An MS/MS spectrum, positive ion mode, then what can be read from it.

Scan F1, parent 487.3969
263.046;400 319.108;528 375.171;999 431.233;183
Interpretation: Unknown. RT = 366 s

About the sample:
Species: Homo sapiens
Mass spectrometer: Q Exactive
Sample metadata: method: C18 reverse phase, ESI positive, Q Exactive; material: tooth powder; clinical group: no disease reported; extract: methanol-water (1:1)
Title: phase2 1000 teeth
